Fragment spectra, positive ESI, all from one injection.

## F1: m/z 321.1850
123.0808(10) (C8H11O+), 162.0918(11), 171.1170(10) (C13H15+), 195.1172(50) (C15H15+), 197.0963(13) (C14H13O+), 197.1327(15) (C15H17+), 247.1486(11) (C19H19+ loss of C3H6O2), 275.1791(15) (C21H23+ loss of CH2O2), 303.1740(14) (C22H23O+ loss of H2O), 321.1853(100) (C22H25O2+ (precursor))
Assignment: Ion formula C22H25O2+; adduct and structure open. Confidence 0.95. RT 233 s.

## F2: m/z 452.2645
109.1013(47) (C8H13+), 123.0805(26) (C8H11O+), 141.0547(78) (C7H9O3+), 175.1119(27) (C12H15O+), 187.1119(38) (C13H15O+), 197.0963(100) (C14H13O+), 213.1276(39) (C15H17O+), 231.1382(52) (C15H19O2+), 325.1801(52) (C21H25O3+), 353.1751(59) (C22H25O4+ loss of C2H13NO3)
Assignment: Likely formula C24H34O7 ([M+NH4]+, ion C24H38NO7+). Confidence 0.99. RT 236 s.

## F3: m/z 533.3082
134.0965(100) (C9H12N+), 135.0999(5), 228.1710(3), 247.1808(5) (C15H23N2O+), 275.1757(8) (C16H23N2O2+), 306.1452(70) (C15H20N3O4+), 307.1486(7), 389.2552(10) (C21H33N4O3+)
Assignment: Likely formula C26H40N6O6 ([M+H]+, ion C26H41N6O6+). Confidence 0.98. RT 213 s.

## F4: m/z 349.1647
107.0857(14) (C8H11+), 133.0650(11) (C9H9O+), 135.0806(23) (C9H11O+), 145.1013(12) (C11H13+), 161.0964(7) (C11H13O+), 163.1120(22) (C11H15O+), 173.0964(11) (C12H13O+), 175.0756(49) (C11H11O2+), 189.0913(13) (C12H13O2+), 191.1069(100) (C12H15O2+)
Assignment: Likely formula C19H24O6 ([M+H]+, ion C19H25O6+). Confidence 0.91. RT 247 s.
Candidates for C19H24O6 [M+H]+, with the chance of each: C=C(C)C1CC=C2C(=O)OC(CC3(C)CC(=O)C(CC(=O)C1)O3)C2O 26% | Presaccharothriolide X, CC1=CC(C)C(c2cc(O)cc(O)c2)OC(=O)C(C)C(O)C(C)C1=O 16% | Abybetaomicin H, CC1CC(C)C(=O)C2=C3OC4C(C)CC3(OC2=O)C(CCC1=O)C4O 5% | Abyssomicin 3, CC1CCC(=O)C2=C3OC4(C)C(C)CC3(OC2=O)C(CCC1=O)C4O 3% | something else 50%

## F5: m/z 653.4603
185.1651(25) (C10H21N2O+), 213.1600(71) (C11H21N2O2+), 229.1551(72) (C11H21N2O3+), 281.2226(14) (C16H29N2O2+), 312.2287(8) (C16H30N3O3+), 326.2443(100) (C17H32N3O3+), 327.2477(11), 328.2230(5) (C16H30N3O4+), 397.3179(12) (C21H41N4O3+), 425.3133(7) (C22H41N4O4+)
Assignment: Likely formula C33H60N6O7 ([M+H]+, ion C33H61N6O7+). Confidence 0.99. RT 248 s.

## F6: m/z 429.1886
163.0366(33) (C7H8NaO3+), 207.0629(3) (C9H12NaO4+), 271.1306(9) (C15H20NaO3+), 273.1098(4) (C14H18NaO4+), 288.1333(60) (C15H21NaO4+•), 289.1373(6), 385.1987(18) (C21H30NaO5+ loss of CO2), 386.2021(2), 411.1781(11) (C22H28NaO6+ loss of H2O), 429.1886(100) (C22H30NaO7+ (precursor))
Assignment: Likely formula C22H30O7 ([M+Na]+, ion C22H30NaO7+). Confidence 0.99. RT 235 s.

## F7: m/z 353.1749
141.0548(20) (C7H9O3+), 197.0964(100) (C14H13O+), 199.1120(15) (C14H15O+), 211.1121(22) (C15H15O+), 213.1277(27) (C15H17O+), 223.1120(22) (C16H15O+), 253.1591(11) (C18H21O+), 309.1853(16) (C21H25O2+ loss of CO2), 335.1646(30) (C22H23O3+ loss of H2O), 353.1753(85) (C22H25O4+ (precursor))
Assignment: Ion formula C22H25O4+; adduct and structure open. Confidence 0.99. RT 246 s.

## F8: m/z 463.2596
105.0701(9) (C8H9+), 107.0857(13) (C8H11+), 119.0857(15) (C9H11+), 124.0759(23) (C7H10NO+), 136.0395(100) (C7H6NO2+), 147.1170(14) (C11H15+), 153.0661(14) (C7H9N2O2+), 157.1015(8) (C12H13+), 175.1120(7) (C12H15O+), 191.0486(11)
Assignment: Ion formula C28H35N2O4+; adduct and structure open. Another ion of the same compound would help confirm this. Confidence 0.93. RT 243 s.

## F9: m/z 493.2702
199.0715(39) (C8H11N2O4+), 295.2060(35) (C21H27O+), 392.2227(50) (C25H30NO3+), 402.2069(72) (C26H28NO3+ loss of C3H9NO2), 420.2175(100) (C26H30NO4+ loss of C3H7NO), 457.2493(43) (C29H33N2O3+ loss of 2 H2O), 458.2323(96) (C29H32NO4+ loss of H2O + NH3), 475.2601(79) (C29H35N2O4+ loss of H2O), 476.2401(45), 493.2703(60) (C29H37N2O5+ (precursor))
Assignment: Ion formula C29H37N2O5+; adduct and structure open. Confidence 1.00. RT 289 s.

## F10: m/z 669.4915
185.1650(14) (C10H21N2O+), 199.1808(18) (C11H23N2O+), 213.1601(69) (C11H21N2O2+), 227.1759(37) (C12H23N2O2+), 281.2228(16) (C16H29N2O2+), 326.2444(100) (C17H32N3O3+), 340.2604(27) (C18H34N3O3+), 394.3068(10) (C22H40N3O3+), 411.3344(19) (C22H43N4O3+), 439.3289(32) (C23H43N4O4+)
Assignment: Likely formula C34H64N6O7 ([M+H]+, ion C34H65N6O7+). Confidence 0.98. RT 278 s.

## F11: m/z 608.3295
187.1443(27) (C9H19N2O2+), 215.1394(28) (C10H19N2O3+), 235.1080(46) (C12H15N2O3+), 245.1863(15) (C12H25N2O3+), 263.1030(45) (C13H15N2O4+), 318.1454(12) (C16H20N3O4+), 346.1403(100) (C17H20N3O5+), 347.1435(12), 364.1508(47) (C17H22N3O6+), 431.2293(15)
Assignment: Likely formula C29H45N5O9 ([M+H]+, ion C29H46N5O9+). Confidence 1.00. RT 234 s.

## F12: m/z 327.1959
109.1013(22) (C8H13+), 123.0805(16) (C8H11O+), 137.0963(100) (C9H13O+), 145.1013(26) (C11H13+), 157.1016(21) (C12H13+), 197.1328(19) (C15H17+), 223.1119(9) (C16H15O+), 241.1225(21) (C16H17O2+ loss of C5H10O), 309.1857(11) (C21H25O2+ loss of H2O), 327.1954(15) (C21H27O3+ (precursor))
Assignment: Ion formula C21H27O3+; adduct and structure open. Confidence 0.99. RT 258 s.

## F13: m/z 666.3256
120.0809(17) (C8H10N+), 159.0919(28) (C10H11N2+), 207.1131(39) (C11H15N2O2+), 235.1080(93) (C12H15N2O3+), 245.0926(27) (C13H13N2O3+), 258.1242(43) (C14H16N3O2+), 262.1189(26) (C13H16N3O3+), 289.1548(12) (C16H21N2O3+), 334.1765(100), 405.2137(28) (C20H29N4O5+)
Assignment: Likely formula C33H43N7O8 ([M+H]+, ion C33H44N7O8+). Confidence 0.99. RT 207 s.

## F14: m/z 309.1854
123.0806(9) (C8H11O+), 135.0806(8) (C9H11O+), 183.1171(10) (C14H15+), 185.1328(7) (C14H17+), 187.1120(12) (C13H15O+), 213.1276(9) (C15H17O+ loss of C6H8O), 223.1121(12) (C16H15O+ loss of C5H10O), 281.1907(8) (C20H25O+ loss of CO), 291.1747(15) (C21H23O+ loss of H2O), 309.1854(100) (C21H25O2+ (precursor))
Assignment: Ion formula C21H25O2+; adduct and structure open. Confidence 0.99. RT 236 s.

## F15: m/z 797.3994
120.0810(27) (C8H10N+), 159.0919(13) (C10H11N2+), 259.1082(9) (C14H15N2O3+), 262.1191(100) (C13H16N3O3+), 276.1345(10) (C14H18N3O3+), 306.1607(10) (C19H20N3O+), 334.1556(18) (C20H20N3O2+), 375.2032(64), 376.2073(8), 477.2504(11)
Assignment: Likely formula C42H52N8O8 ([M+H]+, ion C42H53N8O8+). Confidence 1.00. RT 274 s.

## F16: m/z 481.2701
119.0857(11) (C9H11+), 136.0396(100) (C7H6NO2+), 145.1014(12) (C11H13+), 147.1172(11) (C11H15+), 153.0661(83) (C7H9N2O2+), 157.1016(10) (C12H13+), 193.0974(11) (C10H13N2O2+), 310.2168(13) (C21H28NO+), 326.2085(13) (C18H30O5+•), 328.2277(26) (C21H30NO2+)
Assignment: Ion formula C28H37N2O5+; adduct and structure open. Confidence 0.97. RT 248 s.

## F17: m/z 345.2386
159.0766(100) (C6H11N2O3+), 160.0798(4), 270.2066(44) (C15H28NO3+ loss of C2H5NO2), 271.2101(4), 281.2226(5) (C16H29N2O2+ loss of CH2O2 + H2O), 309.2175(15) (C17H29N2O3+ loss of 2 H2O), 327.2282(9) (C17H31N2O4+ loss of H2O)
Assignment: Likely formula C17H32N2O5 ([M+H]+, ion C17H33N2O5+). Confidence 1.00. RT 292 s.

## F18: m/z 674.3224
120.0809(33) (C8H10N+), 215.1396(11) (C10H19N2O3+), 233.1651(29) (C14H21N2O+), 254.1504(10) (C12H20N3O3+), 261.1601(21) (C15H21N2O2+), 267.1166(75), 295.1116(100), 311.1396(9), 362.2086(10) (C19H28N3O4+), 442.1802(56) (C23H28N3O4S+)
Assignment: Likely formula C33H47N5O8S ([M+H]+, ion C33H48N5O8S+). Confidence 0.99. RT 215 s.

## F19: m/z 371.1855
141.0546(40) (C7H9O3+), 145.1012(28) (C11H13+), 187.1118(38) (C13H15O+), 197.0962(100) (C14H13O+), 211.1119(28) (C15H15O+), 213.1275(32) (C15H17O+), 325.1800(45) (C21H25O3+ loss of CH2O2), 335.1643(26) (C22H23O3+ loss of 2 H2O), 353.1750(61) (C22H25O4+ loss of H2O), 371.1855(28) (C22H27O5+ (precursor))
Assignment: Ion formula C22H27O5+; adduct and structure open. Confidence 1.00. RT 234 s.

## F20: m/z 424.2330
109.0649(15) (C7H9O+), 119.0856(100) (C9H11+), 141.0547(14) (C7H9O3+), 147.1169(29) (C11H15+), 155.0704(58) (C8H11O3+), 175.1119(32) (C12H15O+), 185.1326(16) (C14H17+), 197.0962(12) (C14H13O+), 231.1382(16) (C15H19O2+), 325.1801(8) (C21H25O3+ loss of CH9NO4)
Assignment: Likely formula C22H30O7 ([M+NH4]+, ion C22H34NO7+). Confidence 0.98. RT 235 s.

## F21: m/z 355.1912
141.0547(28) (C7H9O3+), 157.1014(22) (C12H13+), 171.1169(37) (C13H15+), 197.1329(36) (C15H17+), 199.1118(41) (C14H15O+), 215.1432(21) (C15H19O+), 225.1598(25), 308.9007(30), 337.1802(65) (C22H25O3+ loss of H2O), 355.1912(100) (C22H27O4+ (precursor))
Assignment: Tentative composition C22H27O4+. Confidence 0.86. RT 267 s.

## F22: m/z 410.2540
109.0650(55) (C7H9O+), 157.1015(33) (C12H13+), 159.1171(100) (C12H15+), 171.1171(40) (C13H15+), 173.1328(63) (C13H17+), 183.1171(56) (C14H15+), 197.1327(59) (C15H17+), 201.1275(30) (C14H17O+), 209.1327(68) (C16H17+), 339.1960(32) (C22H27O3+ loss of H9NO3)
Assignment: Likely formula C22H32O6 ([M+NH4]+, ion C22H36NO6+). Confidence 0.94. RT 233 s.

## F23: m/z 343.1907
109.0650(28) (C7H9O+), 123.0806(22) (C8H11O+), 145.1013(41) (C11H13+), 159.1171(29) (C12H15+), 187.1119(48) (C13H15O+), 189.1276(35) (C13H17O+), 229.1228(23) (C15H17O2+), 307.1697(26) (C21H23O2+ loss of 2 H2O), 325.1803(46) (C21H25O3+ loss of H2O), 343.1909(100) (C21H27O4+ (precursor))
Assignment: Ion formula C21H27O4+; adduct and structure open. Confidence 1.00. RT 234 s.

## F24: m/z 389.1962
123.0805(42) (C8H11O+), 141.0546(65) (C7H9O3+), 145.1013(44) (C11H13+), 147.1169(46) (C11H15+), 197.0962(63) (C14H13O+), 201.1274(41) (C14H17O+), 213.1275(33) (C15H17O+), 229.1225(57) (C15H17O2+), 325.1801(100) (C21H25O3+ loss of CH2O2 + H2O), 353.1750(44) (C22H25O4+ loss of 2 H2O)
Assignment: Ion formula C22H29O6+; adduct and structure open. Confidence 1.00. RT 237 s.

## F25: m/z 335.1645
197.0963(15) (C14H13O+), 209.0963(17) (C15H13O+), 211.1120(14) (C15H15O+), 223.1120(6) (C16H15O+), 227.1070(5) (C15H15O2+), 251.1433(5) (C18H19O+ loss of C4H4O2), 289.1590(7) (C21H21O+ loss of CH2O2), 307.1695(10) (C21H23O2+ loss of CO), 317.1539(16) (C22H21O2+ loss of H2O), 335.1644(100) (C22H23O3+ (precursor))
Assignment: Ion formula C22H23O3+; adduct and structure open. Confidence 0.99. RT 236 s.

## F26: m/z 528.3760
157.1339(28) (C8H17N2O+), 185.1287(89) (C9H17N2O2+), 185.1651(30) (C10H21N2O+), 213.1600(31) (C11H21N2O2+), 231.1707(27) (C11H23N2O3+), 253.1914(28) (C14H25N2O2+), 284.1977(9) (C14H26N3O3+), 298.2129(100) (C15H28N3O3+), 299.2165(7), 369.2863(10) (C19H37N4O3+)
Assignment: Likely formula C26H49N5O6 ([M+H]+, ion C26H50N5O6+). Confidence 0.99. RT 227 s.

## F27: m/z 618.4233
199.1808(45) (C11H23N2O+), 227.1759(100) (C12H23N2O2+), 228.1790(9), 233.1650(4) (C14H21N2O+), 261.1606(8) (C15H21N2O2+), 279.1706(9) (C15H23N2O3+), 295.2389(7) (C17H31N2O2+), 340.2601(37) (C18H34N3O3+), 341.2636(6), 374.2447(5) (C21H32N3O3+)
Assignment: Likely formula C33H55N5O6 ([M+H]+, ion C33H56N5O6+). Confidence 0.98. RT 278 s.

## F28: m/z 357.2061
159.1171(100) (C12H15+), 171.1170(86) (C13H15+), 173.1327(85) (C13H17+), 183.1171(56) (C14H15+), 195.1170(66) (C15H15+), 197.1326(88) (C15H17+), 201.1275(40) (C14H17O+), 209.1327(77) (C16H17+), 339.1959(67) (C22H27O3+ loss of H2O), 357.2064(43) (C22H29O4+ (precursor))
Assignment: Ion formula C22H29O4+; adduct and structure open. Confidence 1.00. RT 232 s.

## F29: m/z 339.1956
141.0547(17) (C7H9O3+), 171.1170(27) (C13H15+), 183.1171(47) (C14H15+), 185.1327(27) (C14H17+), 195.1170(29) (C15H15+), 197.1326(35) (C15H17+), 199.1483(18) (C15H19+), 209.1327(47) (C16H17+), 321.1853(17) (C22H25O2+ loss of H2O), 339.1959(100) (C22H27O3+ (precursor))
Assignment: Ion formula C22H27O3+; adduct and structure open. Confidence 1.00. RT 232 s.

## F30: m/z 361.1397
178.0865(14) (C10H12NO2+), 255.1131(35) (C15H15N2O2+), 273.1237(100) (C15H17N2O3+ loss of C3H4O3), 274.1271(9), 283.1081(48) (C16H15N2O3+ loss of C2H6O3), 301.1187(76) (C16H17N2O4+ loss of C2H4O2), 315.1343(23) (C17H19N2O4+ loss of CH2O2), 333.1449(33) (C17H21N2O5+ loss of CO), 343.1294(21) (C18H19N2O5+ loss of H2O), 361.1399(43) (C18H21N2O6+ (precursor))
Assignment: Likely formula C18H20N2O6 ([M+H]+, ion C18H21N2O6+). Confidence 0.97. RT 210 s.
Candidates for C18H20N2O6 [M+H]+, with the chance of each: CC1=C(CCC(=O)O)C(=Cc2[nH]c(C=O)c(C)c2CCC(=O)O)NC1=O (in silico) 9% | Cc1c(-c2[nH]c(C=O)c(CCC(=O)O)c2C)[nH]c(C=O)c1CCC(=O)O (in silico) 3% | Cc1c(C=O)[nH]c(-c2[nH]c(C=O)c(C)c2CCC(=O)O)c1CCC(=O)O (in silico) 3% | something else 85%

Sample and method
Species: Lysobacter sp. YR284
Instrument: Q Exactive
Sample: strain: Lysobacter sp. YR284; material: culture supernatant; extract: methanol-water (1:1); method: C18 reverse phase, positive mode, Q Exactive; medium: R2A
Study: Populus trees 153 microbial isolates
Keywords: Populus tree, Plant-microbiome
Accession: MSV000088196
